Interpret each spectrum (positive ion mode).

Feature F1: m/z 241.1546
100.1121 3
113.1073 3
114.0914 11 C6H12NO+
120.0237 4
143.1179 8 C7H15N2O+
197.1650 4 C11H21N2O+
205.1336 9 C12H17N2O+
220.9193 4
222.9929 8
223.0298 4
223.1441 100 C12H19N2O2+
223.9406 20
223.9770 5
224.1282 29 C12H18NO3+
238.9299 3
241.1548 5 precursor
Interpretation: Likely formula C12H20N2O3 ([M+H]+, ion C12H21N2O3+). Confidence 0.84. Retention 768 s.

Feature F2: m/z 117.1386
76.0392 4
100.1121 100 C6H14N+
Interpretation: Likely formula C6H16N2 ([M+H]+, ion C6H17N2+). Class: Organonitrogen compounds. Confidence 0.96. Retention 123 s.
Possible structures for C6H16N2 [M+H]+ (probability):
- 1,6-Hexanediamine, NCCCCCCN (0.18)
- something else (0.82)

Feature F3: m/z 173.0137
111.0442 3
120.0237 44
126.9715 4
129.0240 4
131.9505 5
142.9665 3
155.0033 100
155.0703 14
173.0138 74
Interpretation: Unassigned. Retention 417 s.

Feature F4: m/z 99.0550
52.0016 10
53.0397 9
57.0851 9
71.0490 33
72.0444 66 C3H6NO+
75.9128 9
80.9927 22
81.0446 100 C4H5N2+
81.0699 43
Interpretation: Likely formula C4H6N2O ([M+H]+, ion C4H7N2O+). Confidence 0.99. Retention 77 s.
Possible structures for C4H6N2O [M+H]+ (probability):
- 1H-imidazol-5-ylmethanol, OCc1cnc[nH]1 (0.20)
- 4,5-dihydropyrimidin-5-ol, OC1C=NC=NC1 (0.09)
- N-(cyanomethyl)acetamide, CC(=O)NCC#N (0.03)
- something else (0.68)

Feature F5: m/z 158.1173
106.9920 21
113.0597 11 C6H9O2+
114.0914 36 C6H12NO+
116.9763 18
120.0236 4
140.1071 100 C8H14NO+
Interpretation: Likely formula C8H15NO2 ([M+H]+, ion C8H16NO2+). Confidence 0.89. Retention 215 s.

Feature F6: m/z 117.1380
76.0392 7
100.1120 100 C6H14N+
Interpretation: Likely formula C6H16N2 ([M+H]+, ion C6H17N2+). Class: Organonitrogen compounds. Confidence 0.97. Retention 97 s.
Possible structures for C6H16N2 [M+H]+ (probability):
- 1,6-Hexanediamine, NCCCCCCN (0.07)
- 2-ethylbutane-1,3-diamine, CCC(CN)C(C)N (0.04)
- N',N'-diethylethane-1,2-diamine, CCN(CC)CCN (0.03)
- something else (0.86)

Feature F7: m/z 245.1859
100.1121 17 C6H14N+
117.1387 7 C6H17N2+
120.0236 4
198.9760 5
209.1648 100 C12H21N2O+
210.1488 8 C12H20NO2+
227.1755 56 C12H23N2O2+
245.1859 3 precursor
Interpretation: Likely formula C12H24N2O3 ([M+H]+, ion C12H25N2O3+). Confidence 0.97. Retention 546 s.
Possible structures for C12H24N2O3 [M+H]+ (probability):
- 6-(6-aminohexylamino)-6-oxohexanoic acid, NCCCCCCNC(=O)CCCCC(=O)O (in silico) (0.14)
- something else (0.86)

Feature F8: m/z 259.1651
84.0808 10 C5H10N+
85.0647 7 C5H9O+
87.8775 3
96.0807 13 C6H10N+
98.0965 20 C6H12N+
100.1121 23 C6H14N+
113.1074 17 C6H13N2+
114.0913 36 C6H12NO+
117.1386 9 C6H17N2+
120.0237 35
131.1177 7 C6H15N2O+
143.1180 12 C7H15N2O+
152.0706 8
154.1221 4
156.1383 20 C9H18NO+
169.1336 6 C9H17N2O+
171.1493 9 C9H19N2O+
175.1119 6
180.1383 19 C11H18NO+
182.1172 5 C10H16NO2+
187.1445 10 C9H19N2O2+
197.1647 9 C11H21N2O+
205.1337 19 C12H17N2O+
212.1284 5 C11H18NO3+
214.1439 41 C11H20NO3+
217.8599 4
223.1441 54 C12H19N2O2+
224.1283 10 C12H18NO3+
225.1598 23
226.1433 3
231.0129 4
240.8772 6
241.1548 100 C12H21N2O3+
242.1386 37 C12H20NO4+
Interpretation: Likely formula C12H22N2O4 ([M+H]+, ion C12H23N2O4+). Confidence 0.92. Retention 778 s.

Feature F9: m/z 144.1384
72.0807 76 C4H10N+
74.0964 28 C4H12N+
84.0808 5 C5H10N+
86.0964 6 C5H12N+
98.0964 100 C6H12N+
100.1121 100 C6H14N+
116.1071 39 C6H14NO+
120.0237 21
126.1278 55 C8H16N+
129.1149 5
144.1384 31 precursor
Interpretation: Likely formula C8H17NO ([M+H]+, ion C8H18NO+). Confidence 0.90. Retention 765 s.
Possible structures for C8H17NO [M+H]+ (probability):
- 3-(diethylamino)butan-2-one, CCN(CC)C(C)C(C)=O (0.13)
- something else (0.87)

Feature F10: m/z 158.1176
106.9920 15
113.0597 9 C6H9O2+
114.0914 36 C6H12NO+
116.9763 16
120.0236 4
140.1071 100 C8H14NO+
141.1389 3
Interpretation: Likely formula C8H15NO2 ([M+H]+, ion C8H16NO2+). Confidence 0.89. Retention 147 s.

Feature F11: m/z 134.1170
72.0808 40 C4H10N+
106.9922 5
116.1071 100 C6H14NO+
116.9765 4
120.0237 16
Interpretation: Likely formula C6H15NO2 ([M+H]+, ion C6H16NO2+). Class: Organonitrogen compounds. Confidence 0.98. Retention 137 s.

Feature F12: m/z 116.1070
98.0964 100 C6H12N+
Interpretation: Ion formula C6H14NO+; adduct and structure open. Confidence 1.00. Retention 120 s.

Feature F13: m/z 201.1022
108.0444 85 C6H6NO+
109.0477 7
120.0236 42
138.0340 3
184.0757 8 C12H10NO+
192.9222 4
201.1023 100 precursor
Interpretation: Best structure, with high confidence: 4,4`-Oxydianiline, Nc1ccc(Oc2ccc(N)cc2)cc1 (C12H12N2O, [M+H]+). Confidence 0.92. Retention 75 s.
Possible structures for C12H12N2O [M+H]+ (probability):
- 4,4`-Oxydianiline, Nc1ccc(Oc2ccc(N)cc2)cc1 (0.92)
- something else (0.08)

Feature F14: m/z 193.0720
150.0662 31 C7H8N3O+
152.0036 3
165.0772 13 C7H9N4O+
166.0611 37 C7H8N3O2+
176.0454 100 C8H6N3O2+
193.0720 4 precursor
Interpretation: Likely formula C8H8N4O2 ([M+H]+, ion C8H9N4O2+). Confidence 0.77. Retention 411 s.

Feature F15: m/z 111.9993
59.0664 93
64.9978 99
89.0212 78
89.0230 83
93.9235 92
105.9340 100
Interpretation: Not annotated. Retention 447 s.

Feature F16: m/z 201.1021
108.0444 42 C6H6NO+
120.0236 36
138.0341 3
171.0918 2
172.0992 1
183.9652 1
184.0758 4 C12H10NO+
201.1023 100 precursor
Interpretation: Best structure, with high confidence: 4,4`-Oxydianiline, Nc1ccc(Oc2ccc(N)cc2)cc1 (C12H12N2O, [M+H]+). Confidence 0.91. Retention 195 s.
Possible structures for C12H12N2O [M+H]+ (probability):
- 4,4`-Oxydianiline, Nc1ccc(Oc2ccc(N)cc2)cc1 (0.91)
- something else (0.09)

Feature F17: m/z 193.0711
150.0661 37 C7H8N3O+
165.0771 15 C7H9N4O+
166.0611 16 C7H8N3O2+
176.0454 100 C8H6N3O2+
Interpretation: Likely formula C8H8N4O2 ([M+H]+, ion C8H9N4O2+). Confidence 0.77. Retention 348 s.

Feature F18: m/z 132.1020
72.0807 8 C4H10N+
88.0757 100 C4H10NO+
114.0914 15 C6H12NO+
118.8428 3
120.0236 15
Interpretation: Likely formula C6H13NO2 ([M+H]+, ion C6H14NO2+). Confidence 0.95. Retention 153 s.

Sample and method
Source given for the study: environmental samples
MS platform: LTQ Orbitrap Velos Pro
Study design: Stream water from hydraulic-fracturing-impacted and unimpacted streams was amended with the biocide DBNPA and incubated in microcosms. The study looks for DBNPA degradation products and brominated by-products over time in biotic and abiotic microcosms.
Run details: setting: Alex Branch stream; treatment: DBNPA biocide; microcosm type: abiotic; time: day 21; health: hydraulic fracturing impacted; material: stream water
Project: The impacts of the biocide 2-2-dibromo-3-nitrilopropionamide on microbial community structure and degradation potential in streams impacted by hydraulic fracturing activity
